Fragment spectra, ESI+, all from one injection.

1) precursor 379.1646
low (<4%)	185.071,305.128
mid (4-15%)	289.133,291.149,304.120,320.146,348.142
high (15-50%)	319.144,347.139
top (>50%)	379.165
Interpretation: Ion C22H23N2O4+, likely [M+H]+ of C22H22N2O4; structure open. Estimated probability 0.90. Elutes at 924 s.

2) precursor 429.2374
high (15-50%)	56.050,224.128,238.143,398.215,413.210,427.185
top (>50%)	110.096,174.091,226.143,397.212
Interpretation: Ion C24H33N2O5+, likely [M+H]+ of C24H32N2O5; structure open. Estimated probability 0.97. Elutes at 958 s.

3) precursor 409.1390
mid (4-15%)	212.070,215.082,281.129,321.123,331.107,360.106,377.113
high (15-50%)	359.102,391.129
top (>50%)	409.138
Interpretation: Ion C22H21N2O6+, likely [M+H]+ of C22H20N2O6; structure open. Estimated probability 0.93. Elutes at 845 s.

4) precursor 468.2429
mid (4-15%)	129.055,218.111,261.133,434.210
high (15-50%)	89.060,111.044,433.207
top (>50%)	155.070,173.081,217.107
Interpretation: Ion C20H38NO11+, likely [M+NH4]+ of C20H34O11; structure open. Class: Carboxylic acids and derivatives. Estimated probability 0.97. Elutes at 860 s.
Ranked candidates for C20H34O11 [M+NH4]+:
  O=C(O)CCCCC(=O)OCCOCCOCCOCCOC(=O)CCCCC(=O)O, p=7%
  O=C(CCCCC(=O)OCCOCCOC(=O)CCCCC(=O)OCCO)OCCO (in silico), p=5%
  other, p=88%

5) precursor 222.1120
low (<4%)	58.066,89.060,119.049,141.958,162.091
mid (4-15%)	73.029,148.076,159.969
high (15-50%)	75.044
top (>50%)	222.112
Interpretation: Composition C12H16NO3+; not identified further. Estimated probability 0.98. Elutes at 895 s.

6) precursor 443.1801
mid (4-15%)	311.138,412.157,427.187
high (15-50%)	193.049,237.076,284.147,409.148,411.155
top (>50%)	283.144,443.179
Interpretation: Ion C23H27N2O7+, likely [M+H]+ of C23H26N2O7; structure open. Estimated probability 0.95. Elutes at 978 s.

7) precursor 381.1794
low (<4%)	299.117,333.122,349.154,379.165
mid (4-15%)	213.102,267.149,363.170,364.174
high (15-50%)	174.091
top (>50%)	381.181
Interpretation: Ion C22H25N2O4+, likely [M+H]+ of C22H24N2O4; structure open. Estimated probability 0.95. Elutes at 977 s.

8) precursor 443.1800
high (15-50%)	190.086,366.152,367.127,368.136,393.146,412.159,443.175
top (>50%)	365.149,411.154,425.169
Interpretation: Ion C23H27N2O7+, likely [M+H]+ of C23H26N2O7; structure open. Estimated probability 0.96. Elutes at 869 s.

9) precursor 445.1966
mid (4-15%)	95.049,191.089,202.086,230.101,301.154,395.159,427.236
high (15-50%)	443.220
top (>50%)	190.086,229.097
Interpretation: Ion C23H29N2O7+, likely [M+H]+ of C23H28N2O7; structure open. Estimated probability 0.92. Elutes at 912 s.

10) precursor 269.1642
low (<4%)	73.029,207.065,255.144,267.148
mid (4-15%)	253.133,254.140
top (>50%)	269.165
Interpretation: Composition C17H21N2O+; not identified further. Estimated probability 0.97. Elutes at 876 s.

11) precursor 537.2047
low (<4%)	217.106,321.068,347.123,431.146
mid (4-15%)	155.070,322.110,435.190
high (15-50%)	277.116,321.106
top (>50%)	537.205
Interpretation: Unknown. Elutes at 920 s.

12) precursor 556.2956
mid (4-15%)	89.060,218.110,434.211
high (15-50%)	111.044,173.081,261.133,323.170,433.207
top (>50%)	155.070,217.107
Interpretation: Ion C24H46NO13+, likely [M+NH4]+ of C24H42O13; structure open. Class: Carboxylic acids and derivatives. Estimated probability 0.97. Elutes at 944 s.
Ranked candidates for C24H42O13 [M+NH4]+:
  O=C(CCCCC(=O)OCCOCCOC(=O)CCCCC(=O)OCCOCCO)OCCOCCO (in silico), p=18%
  other, p=82%

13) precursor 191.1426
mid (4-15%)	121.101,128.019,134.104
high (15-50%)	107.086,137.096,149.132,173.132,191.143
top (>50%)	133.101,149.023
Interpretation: Composition C13H19O+; not identified further. Estimated probability 1.00. Elutes at 868 s.

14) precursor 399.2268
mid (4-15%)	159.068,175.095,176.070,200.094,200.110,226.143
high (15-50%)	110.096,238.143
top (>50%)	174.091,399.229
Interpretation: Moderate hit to Mitragynine, N12CCc3c([nH]c4cccc(OC)c34)C1CC(C(=COC)C(=O)OC)C(CC)C2; C23H30N2O4 as [M+H]+. The formula is firmer than the structure. Elutes at 935 s.

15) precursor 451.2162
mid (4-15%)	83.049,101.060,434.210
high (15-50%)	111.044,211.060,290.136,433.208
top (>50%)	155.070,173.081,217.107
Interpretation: Ion C20H35O11+, likely [M+H]+ of C20H34O11; structure open. Estimated probability 0.97. Elutes at 861 s.
Ranked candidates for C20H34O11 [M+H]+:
  O=C(O)CCCCC(=O)OCCOCCOC(=O)CCCCC(=O)OCCOCCO (in silico), p=8%
  O=C(CCCCC(=O)OCCOCCOC(=O)CCCCC(=O)OCCO)OCCO (in silico), p=6%
  other, p=86%

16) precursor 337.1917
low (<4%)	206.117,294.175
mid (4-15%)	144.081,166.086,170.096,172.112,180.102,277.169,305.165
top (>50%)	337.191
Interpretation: Composition C21H25N2O2+; not identified further. Estimated probability 0.99. Elutes at 971 s.

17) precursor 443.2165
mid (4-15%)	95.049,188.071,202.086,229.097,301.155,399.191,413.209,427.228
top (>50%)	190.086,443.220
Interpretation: Composition C24H31N2O6+; not identified further. Estimated probability 0.97. Elutes at 910 s.

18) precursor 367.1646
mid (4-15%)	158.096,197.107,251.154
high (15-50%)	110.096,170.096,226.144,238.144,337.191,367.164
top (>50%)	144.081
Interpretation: Ion C21H23N2O4+, likely [M+H]+ of C21H22N2O4; structure open. Estimated probability 0.94. Elutes at 983 s.

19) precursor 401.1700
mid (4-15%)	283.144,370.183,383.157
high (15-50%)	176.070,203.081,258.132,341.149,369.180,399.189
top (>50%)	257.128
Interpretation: Ion C21H25N2O6+, likely [M+H]+ of C21H24N2O6; structure open. Estimated probability 0.96. Elutes at 878 s.

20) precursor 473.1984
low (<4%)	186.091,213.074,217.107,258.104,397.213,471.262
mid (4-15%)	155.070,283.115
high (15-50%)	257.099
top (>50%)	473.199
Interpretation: Ion C20H34NaO11+, likely [M+Na]+ of C20H34O11; structure open. Class: Carboxylic acids and derivatives. Another ion of the same compound would help confirm this. Estimated probability 0.91. Elutes at 869 s.

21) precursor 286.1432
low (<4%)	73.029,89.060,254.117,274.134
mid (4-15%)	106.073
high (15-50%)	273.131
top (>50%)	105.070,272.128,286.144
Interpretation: Ion C17H20NO3+, likely [M+H]+ of C17H19NO3; structure open. Estimated probability 0.76. Elutes at 967 s.

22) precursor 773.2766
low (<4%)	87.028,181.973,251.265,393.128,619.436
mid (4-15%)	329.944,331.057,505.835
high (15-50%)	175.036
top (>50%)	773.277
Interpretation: No annotation. Elutes at 957 s.

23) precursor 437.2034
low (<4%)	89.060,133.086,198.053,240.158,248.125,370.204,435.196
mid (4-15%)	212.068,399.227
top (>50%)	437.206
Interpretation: 7-Hydroxymitragynine, CCC1CN2CCC3(O)C(=Nc4cccc(OC)c43)C2CC1C(=COC)C(=O)OC or a close isomer (C23H30N2O5, [M+Na]+). Another ion of the same compound would help confirm this. Estimated probability 0.91. Elutes at 987 s.

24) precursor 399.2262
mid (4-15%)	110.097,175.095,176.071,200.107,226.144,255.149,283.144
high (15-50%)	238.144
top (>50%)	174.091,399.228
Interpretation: Formula C23H30N2O4, ion [M+H]+. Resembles Mitragynine (C1(C(=COC)C(=O)OC)CC2c3[nH]c4cccc(OC)c4c3CCN2CC1CC) but not peak for peak; possibly an isomer. Elutes at 897 s.

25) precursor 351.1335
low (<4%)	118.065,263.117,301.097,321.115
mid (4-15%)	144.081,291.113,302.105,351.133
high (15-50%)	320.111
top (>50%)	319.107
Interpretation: Ion C20H19N2O4+, likely [M+H]+ of C20H18N2O4; structure open. Estimated probability 0.93. Elutes at 915 s.
Ranked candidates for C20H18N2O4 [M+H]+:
  CCc1c(C(=O)OC)c(C=O)c2n(c1=O)CCc1c-2[nH]c2ccccc12, p=8%
  COCCCN1C(=O)c2oc3ccccc3c(=O)c2C1c1cccnc1 (in silico), p=3%
  other, p=89%

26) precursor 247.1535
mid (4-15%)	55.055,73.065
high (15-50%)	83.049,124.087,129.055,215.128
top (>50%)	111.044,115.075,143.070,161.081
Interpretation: Ion C12H23O5+, likely [M+H]+ of C12H22O5; structure open. Estimated probability 0.99. Elutes at 980 s.

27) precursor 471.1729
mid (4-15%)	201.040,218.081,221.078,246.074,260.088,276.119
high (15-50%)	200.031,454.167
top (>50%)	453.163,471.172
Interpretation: No confident match or formula. Elutes at 841 s.

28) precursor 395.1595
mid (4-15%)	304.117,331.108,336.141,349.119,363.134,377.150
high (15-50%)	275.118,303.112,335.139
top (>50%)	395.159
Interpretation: Composition C22H23N2O5+; not identified further. Estimated probability 1.00. Elutes at 872 s.

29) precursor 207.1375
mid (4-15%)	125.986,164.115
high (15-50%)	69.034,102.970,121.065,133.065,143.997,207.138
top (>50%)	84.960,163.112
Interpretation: Composition C13H19O2+; not identified further. Estimated probability 0.96. Elutes at 889 s.
Ranked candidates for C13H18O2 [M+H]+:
  2,4,6-Trimethyl-4-phenyl-1,3-dioxane, CC1CC(C)(c2ccccc2)OC(C)O1, p=10%
  other, p=90%

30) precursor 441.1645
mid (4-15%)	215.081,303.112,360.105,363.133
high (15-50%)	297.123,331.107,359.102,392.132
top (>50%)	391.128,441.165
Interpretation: Ion C23H25N2O7+, likely [M+H]+ of C23H24N2O7; structure open. Estimated probability 0.96. Elutes at 876 s.

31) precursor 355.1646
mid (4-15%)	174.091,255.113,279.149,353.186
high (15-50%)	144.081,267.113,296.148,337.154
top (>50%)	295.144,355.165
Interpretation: Composition C20H23N2O4+; not identified further. Estimated probability 1.00. Elutes at 852 s.

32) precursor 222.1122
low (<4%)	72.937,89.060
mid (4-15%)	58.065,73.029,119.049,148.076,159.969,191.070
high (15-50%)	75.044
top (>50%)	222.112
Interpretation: Composition C12H16NO3+; not identified further. Estimated probability 0.98. Elutes at 946 s.

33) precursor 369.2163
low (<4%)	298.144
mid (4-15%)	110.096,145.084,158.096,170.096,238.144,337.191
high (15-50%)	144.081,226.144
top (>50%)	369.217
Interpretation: Putatively Hirsutine (C22H28N2O3, [M+H]+): CCC1CN2CCc3c([nH]c4ccccc34)C2CC1C(=COC)C(=O)OC. Elutes at 968 s.

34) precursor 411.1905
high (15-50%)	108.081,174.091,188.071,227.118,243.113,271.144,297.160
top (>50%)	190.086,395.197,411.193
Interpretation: Composition C23H27N2O5+; not identified further. Estimated probability 0.99. Elutes at 938 s.

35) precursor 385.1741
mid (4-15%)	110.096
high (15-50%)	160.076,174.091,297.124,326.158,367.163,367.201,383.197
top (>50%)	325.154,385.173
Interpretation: Ion C21H25N2O5+, likely [M+H]+ of C21H24N2O5; structure open. Estimated probability 0.92. Elutes at 974 s.

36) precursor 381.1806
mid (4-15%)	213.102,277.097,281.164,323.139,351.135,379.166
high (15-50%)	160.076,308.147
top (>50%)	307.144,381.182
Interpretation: Composition C22H25N2O4+; not identified further. Possibly formed in the source. Estimated probability 0.96. Elutes at 857 s.

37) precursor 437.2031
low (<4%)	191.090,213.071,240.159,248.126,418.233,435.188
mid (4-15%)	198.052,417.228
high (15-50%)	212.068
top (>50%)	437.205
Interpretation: Ion C23H30N2NaO5+, likely [M+Na]+ of C23H30N2O5; structure open. Another ion of the same compound would help confirm this. Estimated probability 0.93. Elutes at 880 s.

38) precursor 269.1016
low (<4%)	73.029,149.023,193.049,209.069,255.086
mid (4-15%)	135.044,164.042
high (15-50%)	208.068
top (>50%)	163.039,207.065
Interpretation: Ion C13H17O6+, likely [M+H]+ of C13H16O6; structure open. Class: Benzene and substituted derivatives. Estimated probability 0.97. Elutes at 849 s.
Ranked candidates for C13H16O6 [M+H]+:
  Cochphthester A, COC(=O)c1ccccc1C(=O)OCCOCCO, p=21%
  COC(=O)c1ccc(C(=O)OCCOCCO)cc1 (in silico), p=13%
  other, p=66%

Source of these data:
Organism: Mitragyna speciosa
Acquired on: Q Exactive Plus
Method: positive mode, Q Exactive Plus
Strain: red vein
Material: leaf
Study: Mitragyna speciosa alkaloid fraction from MeOH crude extract
